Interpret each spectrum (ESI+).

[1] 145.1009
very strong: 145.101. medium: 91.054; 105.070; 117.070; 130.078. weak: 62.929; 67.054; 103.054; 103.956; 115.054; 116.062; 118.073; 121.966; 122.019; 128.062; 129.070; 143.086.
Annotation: Composition C11H13+; not identified further. Retention time: 4.5 min.
Peak formulas, by exact mass: 67.054 = C5H7+; 91.054 = C7H7+; 103.054 = C8H7+; 105.070 = C8H9+; 115.054 = C9H7+; 117.070 = C9H9+; 129.070 = C10H9+; 130.078 = C10H10+•; 145.101 = C11H13+ precursor

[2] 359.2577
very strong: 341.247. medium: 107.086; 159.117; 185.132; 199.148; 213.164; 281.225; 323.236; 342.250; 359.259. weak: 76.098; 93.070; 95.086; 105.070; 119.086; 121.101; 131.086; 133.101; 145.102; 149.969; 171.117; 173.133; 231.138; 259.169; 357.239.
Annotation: Composition C23H35O3+; not identified further. Likely class: Steroids and steroid derivatives. Retention time: 4.6 min.
Peak formulas, by exact mass: 105.070 = C8H9+; 107.086 = C8H11+; 133.101 = C10H13+; 145.102 = C11H13+; 159.117 = C12H15+; 171.117 = C13H15+; 185.132 = C14H17+; 199.148 = C15H19+; 213.164 = C16H21+; 259.169 = C17H23O2+; 323.236 = C23H31O+; 341.247 = C23H33O2+; 359.259 = C23H35O3+ precursor

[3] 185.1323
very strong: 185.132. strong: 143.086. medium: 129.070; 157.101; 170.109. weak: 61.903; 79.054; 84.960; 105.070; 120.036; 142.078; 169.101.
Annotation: Composition C14H17+; not identified further. Retention time: 4.7 min.
Peak formulas, by exact mass: 105.070 = C8H9+; 129.070 = C10H9+; 143.086 = C11H11+; 157.101 = C12H13+; 169.101 = C13H13+; 170.109 = C13H14+•; 185.132 = C14H17+ precursor

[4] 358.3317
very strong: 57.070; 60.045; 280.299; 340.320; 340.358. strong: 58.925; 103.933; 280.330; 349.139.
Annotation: Composition C21H44NO3+; not identified further. Retention time: 7.3 min.
Peak formulas, by exact mass: 57.070 = C4H9+; 60.045 = C2H6NO+; 280.299 = C19H38N+; 340.320 = C21H42NO2+
Chance of each structure for C21H43NO3 [M+H]+: N-[(3S,4R)-1,4-dihydroxynonadecan-3-yl]acetamide, CCCCCCCCCCCCCCCC(O)C(CCO)NC(C)=O, p=0.11; 3-hydroxy-2-(octadecylamino)propanoic acid, CCCCCCCCCCCCCCCCCCNC(CO)C(=O)O, p=0.04; something else, p=0.85

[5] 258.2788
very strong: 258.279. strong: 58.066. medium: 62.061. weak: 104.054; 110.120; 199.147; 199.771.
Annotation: Composition C16H36NO+; not identified further. Retention time: 6.2 min.
Peak formulas, by exact mass: 58.066 = C3H8N+; 62.061 = C2H8NO+; 258.279 = C16H36NO+ precursor

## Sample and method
Species: Rattus norvegicus
Instrument: Q Exactive
Study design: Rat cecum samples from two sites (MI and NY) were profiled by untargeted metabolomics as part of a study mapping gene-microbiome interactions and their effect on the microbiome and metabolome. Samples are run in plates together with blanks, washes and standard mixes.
Sample: method: C18 reverse phase, positive mode, Q Exactive; material: cecum; extract: 50% MeOH; setting: site MI
Study: CMI - SEED - Cecum Metabolomics
